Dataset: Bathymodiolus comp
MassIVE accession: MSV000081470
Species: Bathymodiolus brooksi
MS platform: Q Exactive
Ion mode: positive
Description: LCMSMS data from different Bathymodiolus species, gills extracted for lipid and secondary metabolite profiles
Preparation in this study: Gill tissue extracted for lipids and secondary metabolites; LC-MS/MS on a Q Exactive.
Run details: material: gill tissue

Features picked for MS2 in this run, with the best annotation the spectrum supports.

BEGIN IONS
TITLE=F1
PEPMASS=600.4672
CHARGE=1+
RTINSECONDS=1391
57.0343 6 C3H5O+
57.0705 24 C4H9+
59.0499 93 C3H7O+
71.0862 21 C5H11+
73.0653 7 C4H9O+
85.1015 18 C6H13+
87.0444 6 C4H7O2+
89.0601 100 C4H9O2+
101.0346 4
101.0599 56 C5H9O2+
117.0915 24 C6H13O2+
119.1394 4
133.0861 53 C6H13O3+
175.0968 5 C8H15O4+
177.1104 4
187.2315 4
195.1925 4
213.1488 4 C12H21O3+
314.3593 4
END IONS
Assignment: Polidocanol, CCCCCCCCCCCCOCCOCCOCCOCCOCCOCCOCCOCCOCCO or a close isomer (C30H62O10, [M+NH4]+). Likely class: Organooxygen compounds. Confidence 0.99.
Candidates for C30H62O10 [M+NH4]+, with the chance of each: Polidocanol, CCCCCCCCCCCCOCCOCCOCCOCCOCCOCCOCCOCCOCCO: 40%; CCCCCCCCCCOCC(C)OCC(C)OCCOCCOCCOCCOCCOCCOCCO: 34%; not listed: 26%

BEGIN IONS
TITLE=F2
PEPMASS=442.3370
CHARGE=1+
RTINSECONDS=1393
57.0342 10 C3H5O+
59.0499 100 C3H7O+
81.0704 3
89.0601 2
90.9776 4
98.9843 2
101.0598 2
115.0760 3
117.0912 33 C6H13O2+
133.0857 2
139.0153 6
175.1329 8 C9H19O3+
END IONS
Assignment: PPG (7), CC(O)COC(C)COC(C)COC(C)COC(C)COC(C)COC(C)CO or a close isomer (C21H44O8, [M+NH4]+). Likely class: Organooxygen compounds. Confidence 0.93.
Candidates for C21H44O8 [M+NH4]+, with the chance of each: PPG (7), CC(O)COC(C)COC(C)COC(C)COC(C)COC(C)COC(C)CO: 34%; CC(O)COCC(C)OCC(C)OCC(C)OCC(C)OCC(C)OCC(C)O: 6%; not listed: 60%

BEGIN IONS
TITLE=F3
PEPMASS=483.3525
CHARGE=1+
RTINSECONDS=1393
57.0342 8 C3H5O+
59.0498 100 C3H7O+
71.0860 4
89.0600 5
101.0601 16
115.0755 4 C6H11O2+
117.0911 22 C6H13O2+
133.0860 5
175.1328 3 C9H19O3+
END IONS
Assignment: C24H50O9, seen as [M+H]+. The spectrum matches PPG (8), CC(O)COC(C)COC(C)COC(C)COC(C)COC(C)COC(C)COC(C)CO (MSI level 2). Class: Organooxygen compounds.

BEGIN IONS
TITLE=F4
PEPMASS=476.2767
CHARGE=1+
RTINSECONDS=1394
57.0706 17 C4H9+
62.0607 65 C2H8NO+
67.0548 18 C5H7+
79.0547 15 C6H7+
81.0702 26 C6H9+
89.0604 16 C4H9O2+
93.0703 36 C7H9+
95.0860 29 C7H11+
107.0857 21 C8H11+
121.1014 30 C9H13+
129.0544 18 C6H9O3+
131.0855 13 C10H11+
135.1167 13 C10H15+
159.1173 13 C12H15+
177.1631 29
243.2107 25 C18H27+
261.2213 19 C18H29O+
304.2637 16 C20H34NO+
335.2571 100
336.2608 16
432.2208 25
476.2836 44 C23H43NO7P+ precursor
END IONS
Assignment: LPE 18:3, C23H42NO7P, [M+H]+; lysophosphatidylethanolamine by its class-specific fragments.

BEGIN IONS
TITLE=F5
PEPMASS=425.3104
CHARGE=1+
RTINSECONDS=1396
57.0343 8 C3H5O+
57.0706 4
59.0498 100 C3H7O+
71.0861 3
89.0601 7 C4H9O2+
99.0807 3 C6H11O+
101.0601 12
115.0758 3 C6H11O2+
117.0911 21 C6H13O2+
133.0859 3
175.1331 4 C9H19O3+
266.2486 3
365.1931 8
END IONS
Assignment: [M+H]+ of C21H44O8. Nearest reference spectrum PPG (7), CC(COC(C)COC(C)CO)OCC(C)OCC(C)OCC(C)OCC(C)O; the fit is partial, so an isomer is as likely. Class: Organic oxygen compounds / Organooxygen compounds.

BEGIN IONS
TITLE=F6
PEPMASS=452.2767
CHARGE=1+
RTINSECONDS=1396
57.0706 3
59.0499 3
62.0608 16 C2H8NO+
69.0704 3
71.0862 2
81.0704 4 C6H9+
83.0860 4
85.0288 4 C4H5O2+
89.0601 5 C4H9O2+
95.0856 2
97.1015 4
121.1013 3
133.0857 2
135.1163 3
155.0102 6 C3H8O5P+
219.2110 2
237.2206 4
280.2630 8
311.2574 100
312.2606 11
END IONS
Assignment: lysophosphatidylethanolamine; LPE 16:1; C21H42NO7P; [M+H]+.

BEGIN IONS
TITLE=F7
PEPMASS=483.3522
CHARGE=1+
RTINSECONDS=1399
57.0343 8 C3H5O+
59.0499 100 C3H7O+
89.0599 7
101.0599 16
115.0755 4 C6H11O2+
117.0910 18 C6H13O2+
133.0863 3
175.1336 3 C9H19O3+
END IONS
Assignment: PPG (8), C24H50O9, [M+H]+, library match (level 2). SMILES C(OC(C)COC(C)COC(C)COC(C)COC(C)CO)C(C)OCC(C)OCC(C)O. Belongs to Organooxygen compounds.

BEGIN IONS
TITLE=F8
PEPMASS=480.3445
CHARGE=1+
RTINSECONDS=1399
60.0814 3
86.0968 5 C5H12N+
101.0601 5 C5H9O2+
104.1072 100 C5H14NO+
124.9999 4
168.0782 3
184.0731 15 C5H15NO4P+
480.3470 7 C24H51NO6P+ precursor
END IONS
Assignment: Ion formula C24H51NO6P+; adduct and structure open. Likely class: Glycerophospholipids. Confidence 1.00.

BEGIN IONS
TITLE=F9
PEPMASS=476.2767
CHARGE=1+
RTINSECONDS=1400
57.0706 19 C4H9+
62.0607 59 C2H8NO+
66.9519 27
67.0548 17 C5H7+
79.0547 13 C6H7+
81.0703 25 C6H9+
89.0602 16 C4H9O2+
93.0704 31 C7H9+
95.0858 28 C7H11+
107.0860 18 C8H11+
121.1014 13 C9H13+
129.0549 15 C6H9O3+
135.1171 13 C10H15+
159.1171 13 C12H15+
161.1328 14 C12H17+
177.1633 24 C13H21+
243.2115 16 C18H27+
261.2216 15 C18H29O+
304.2633 24 C20H34NO+
335.2577 100 C21H35O3+
365.3206 20
432.2187 26
END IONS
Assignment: Lipid: LPE 18:3 (C23H42NO7P, [M+H]+).

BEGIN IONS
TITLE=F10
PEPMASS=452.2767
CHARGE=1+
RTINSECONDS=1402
57.0705 3
59.0498 3
62.0607 16 C2H8NO+
66.9621 3
69.0705 4
71.0861 2
81.0702 3
83.0859 4
85.0289 5 C4H5O2+
89.0601 5 C4H9O2+
95.0859 3
97.1015 4 C7H13+
109.1013 2
121.1012 3
135.1165 3
155.0101 6 C3H8O5P+
219.2107 3
237.2209 4 C16H29O+
280.2630 8
311.2576 100
312.2605 10
END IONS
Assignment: [M+H]+ of LPE 16:1, C21H42NO7P (rule-based lipid annotation).

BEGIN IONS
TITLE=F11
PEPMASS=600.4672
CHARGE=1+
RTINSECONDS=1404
57.0705 21 C4H9+
59.0498 64
71.0860 18 C5H11+
73.0653 5 C4H9O+
85.1016 19 C6H13+
87.0444 4
89.0602 100 C4H9O2+
101.0601 36
117.0912 20 C6H13O2+
133.0861 44 C6H13O3+
172.2070 3
177.1108 4
181.8386 3
251.7838 4
521.7170 4
END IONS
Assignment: Tentative: Polidocanol (C30H62O10, [M+NH4]+), CCCCCCCCCCCCOCCOCCOCCOCCOCCOCCOCCOCCOCCO, or a close isomer. Chain, branch and double-bond positions are not determined. Class: Organooxygen compounds.

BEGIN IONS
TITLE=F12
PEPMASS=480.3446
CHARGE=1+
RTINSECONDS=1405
59.0498 3
60.0815 4
86.0968 7 C5H12N+
101.0600 3
104.1072 100 C5H14NO+
124.9998 5 C2H6O4P+
168.0784 4
184.0731 14 C5H15NO4P+
480.3469 8 C24H51NO6P+ precursor
END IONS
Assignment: Ion formula C24H51NO6P+; adduct and structure open. Likely class: Glycerophospholipids. Confidence 1.00.

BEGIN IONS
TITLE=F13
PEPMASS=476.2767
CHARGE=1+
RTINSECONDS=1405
57.0705 13 C4H9+
62.0607 44 C2H8NO+
67.0547 21 C5H7+
79.0548 14 C6H7+
81.0704 22 C6H9+
89.0601 20 C4H9O2+
93.0703 29 C7H9+
95.0858 30 C7H11+
105.0699 14 C8H9+
107.0858 21 C8H11+
109.1014 20 C8H13+
121.1015 24 C9H13+
129.0545 14 C6H9O3+
131.0853 13 C10H11+
135.1166 16 C10H15+
159.1162 13
177.1640 30 C13H21+
243.2102 29
304.2627 22
335.2574 100
365.3202 47
432.2191 27
END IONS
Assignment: lysophosphatidylethanolamine; LPE 18:3; C23H42NO7P; [M+H]+.

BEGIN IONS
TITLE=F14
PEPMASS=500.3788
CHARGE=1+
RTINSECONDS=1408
57.0341 9 C3H5O+
59.0499 100 C3H7O+
101.0602 3
117.0911 32 C6H13O2+
120.9661 4
175.1330 4
270.8757 4
272.8745 4
274.8728 4
274.9534 3
276.9504 12
334.8066 3
336.8034 17
337.2739 3
337.8039 3
338.8012 34
360.7841 3
362.7773 3
364.7799 14
439.2229 8
457.2317 40
458.2369 4
END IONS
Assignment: PPG (8), CC(O)COC(C)COC(C)COC(C)COC(C)COC(C)COC(C)COC(C)CO or a close isomer (C24H50O9, [M+NH4]+). Likely class: Organooxygen compounds. Confidence 0.94.
Candidates for C24H50O9 [M+NH4]+, with the chance of each: PPG (8), CC(O)COC(C)COC(C)COC(C)COC(C)COC(C)COC(C)COC(C)CO: 35%; CC(O)COC(C)COC(C)COC(C)COCC(C)OCC(C)OCC(C)OCC(C)O: 10%; not listed: 55%

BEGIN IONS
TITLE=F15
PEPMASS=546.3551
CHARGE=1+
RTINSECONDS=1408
86.0968 4
89.0601 3
104.1071 2
184.0731 100 C5H15NO4P+
END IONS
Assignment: LPC 20:3, C28H52NO7P, [M+H]+; lysophosphatidylcholine by its class-specific fragments.

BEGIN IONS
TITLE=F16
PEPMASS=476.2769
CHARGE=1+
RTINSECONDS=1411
57.0706 22 C4H9+
62.0607 58 C2H8NO+
67.0549 16 C5H7+
79.0547 14 C6H7+
81.0706 29 C6H9+
83.0859 15 C6H11+
89.0601 22 C4H9O2+
93.0700 35 C7H9+
95.0858 23 C7H11+
107.0857 24 C8H11+
109.1014 15 C8H13+
121.1012 31 C9H13+
129.0548 16 C6H9O3+
135.1169 9 C10H15+
159.1166 17 C12H15+
177.1631 28
243.2101 31
261.2211 14 C18H29O+
304.2645 20 C20H34NO+
335.2573 100
365.3182 41
432.2194 25
END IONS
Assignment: Level 3: LPE 18:3 | C23H42NO7P | [M+H]+.

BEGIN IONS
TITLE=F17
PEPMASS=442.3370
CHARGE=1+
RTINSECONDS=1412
57.0343 10 C3H5O+
59.0499 100 C3H7O+
81.0701 5 C6H9+
89.0603 7 C4H9O2+
90.9769 6
98.9842 3
115.0753 2
117.0910 33 C6H13O2+
139.0158 8
175.1326 8 C9H19O3+
312.2896 3
343.1725 3
366.2002 2
END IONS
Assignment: PPG (7), CC(O)COC(C)COC(C)COC(C)COC(C)COC(C)COC(C)CO or a close isomer (C21H44O8, [M+NH4]+). Likely class: Organooxygen compounds. Confidence 0.92.
Candidates for C21H44O8 [M+NH4]+, with the chance of each: PPG (7), CC(O)COC(C)COC(C)COC(C)COC(C)COC(C)COC(C)CO: 34%; CC(O)COCC(C)OCC(C)OCC(C)OCC(C)OCC(C)OCC(C)O: 6%; not listed: 60%

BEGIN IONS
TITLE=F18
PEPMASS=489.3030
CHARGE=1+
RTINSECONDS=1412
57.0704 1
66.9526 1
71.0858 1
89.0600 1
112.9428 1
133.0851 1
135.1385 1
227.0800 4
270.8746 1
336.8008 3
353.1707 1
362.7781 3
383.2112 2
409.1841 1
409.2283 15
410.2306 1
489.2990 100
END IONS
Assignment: No confident match or formula.

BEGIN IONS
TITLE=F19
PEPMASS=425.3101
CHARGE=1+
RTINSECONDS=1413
57.0342 8 C3H5O+
57.0706 3
59.0499 100 C3H7O+
71.0861 3
89.0601 7 C4H9O2+
99.0807 3 C6H11O+
101.0600 15
115.0756 3 C6H11O2+
117.0911 19 C6H13O2+
133.0858 3
175.1331 3 C9H19O3+
204.0885 2
266.2478 4
281.1367 3
284.2586 2
365.1929 7
END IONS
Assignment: Level 3: C21H44O8 | [M+H]+ | PPG (7) or isomer | C(OC(C)COC(C)COC(C)COC(C)COC(C)COC(C)CO)C(C)O. Class: Organooxygen compounds.

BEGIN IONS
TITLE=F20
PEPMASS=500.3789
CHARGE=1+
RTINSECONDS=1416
57.0342 9 C3H5O+
57.0706 3
59.0499 100 C3H7O+
89.0601 6 C4H9O2+
117.0912 31 C6H13O2+
120.9661 3
175.1333 5 C9H19O3+
270.8763 5
272.8734 6
274.8715 3
274.9530 5
276.9497 10
334.8051 7
336.8018 14
337.2746 7 C21H37O3+
338.8004 21
360.7839 6
362.7840 6
364.7811 11
439.2229 6
457.2325 43
458.2368 4
END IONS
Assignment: PPG (8), CC(O)COC(C)COC(C)COC(C)COC(C)COC(C)COC(C)COC(C)CO or a close isomer (C24H50O9, [M+NH4]+). Likely class: Organooxygen compounds. Confidence 0.94.
Candidates for C24H50O9 [M+NH4]+, with the chance of each: PPG (8), CC(O)COC(C)COC(C)COC(C)COC(C)COC(C)COC(C)COC(C)CO: 35%; CC(O)COC(C)COC(C)COC(C)COCC(C)OCC(C)OCC(C)OCC(C)O: 10%; not listed: 55%

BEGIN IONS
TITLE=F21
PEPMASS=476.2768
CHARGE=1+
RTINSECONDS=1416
57.0705 13 C4H9+
59.0497 16 C3H7O+
62.0607 47 C2H8NO+
67.0547 19 C5H7+
81.0703 20 C6H9+
89.0601 8 C4H9O2+
93.0703 31 C7H9+
95.0859 25 C7H11+
107.0858 23 C8H11+
109.1016 15 C8H13+
120.9664 15
121.1012 26 C9H13+
129.0543 16 C6H9O3+
135.1166 22 C10H15+
159.1167 15 C12H15+
161.1322 13 C12H17+
177.1640 35 C13H21+
243.2111 27 C18H27+
304.2626 24
335.2571 100
336.2599 13
432.2188 24
END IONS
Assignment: lysophosphatidylethanolamine; LPE 18:3; C23H42NO7P; [M+H]+.

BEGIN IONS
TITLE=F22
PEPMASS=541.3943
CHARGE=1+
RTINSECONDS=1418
57.0341 6 C3H5O+
59.0498 100 C3H7O+
71.0859 2
87.0443 2
89.0600 8
90.9770 2
99.0806 2 C6H11O+
101.0601 18
104.1073 3
117.0912 19 C6H13O2+
283.2630 3
325.1373 2
327.1443 3
340.3208 13
481.1416 3
END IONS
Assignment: C27H56O10, [M+H]+: PPG (9) or an isomer (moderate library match). CC(O)COC(C)COC(C)COC(C)COC(C)COC(C)COC(C)COC(C)COC(C)CO. Belongs to Organooxygen compounds.

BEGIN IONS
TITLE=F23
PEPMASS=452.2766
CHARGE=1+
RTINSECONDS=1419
57.0704 2
59.0499 3
62.0607 16 C2H8NO+
69.0704 3
71.0859 3
81.0703 3
83.0858 4 C6H11+
85.0288 8 C4H5O2+
87.0443 2
89.0601 6 C4H9O2+
95.0857 3
97.1015 3
109.1011 2
121.1012 3
135.1169 3
155.0103 5 C3H8O5P+
237.2205 3
280.2628 7
311.2574 100
312.2607 11
END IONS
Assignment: Fragments are those of a lysophosphatidylethanolamine. Mass fits LPE 16:1, C21H42NO7P, as [M+H]+. The chain is known only by its carbons and double bonds.

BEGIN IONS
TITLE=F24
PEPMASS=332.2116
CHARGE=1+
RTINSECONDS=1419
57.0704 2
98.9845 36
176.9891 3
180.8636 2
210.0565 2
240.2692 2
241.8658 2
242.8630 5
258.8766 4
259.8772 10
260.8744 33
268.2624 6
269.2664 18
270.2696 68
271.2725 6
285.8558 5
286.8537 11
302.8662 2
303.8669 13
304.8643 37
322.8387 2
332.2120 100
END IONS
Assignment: Unassigned.

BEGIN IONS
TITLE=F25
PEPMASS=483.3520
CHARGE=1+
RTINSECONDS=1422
57.0343 8 C3H5O+
59.0499 100 C3H7O+
89.0601 8
101.0600 16
115.0756 4 C6H11O2+
117.0911 20 C6H13O2+
133.0860 5
END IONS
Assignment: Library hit: PPG (8); C24H50O9; [M+H]+; O(CC(C)OCC(C)OCC(C)OCC(C)OCC(C)O)C(C)COC(C)COC(C)CO. Compound class: Organic oxygen compounds > Organooxygen compounds.
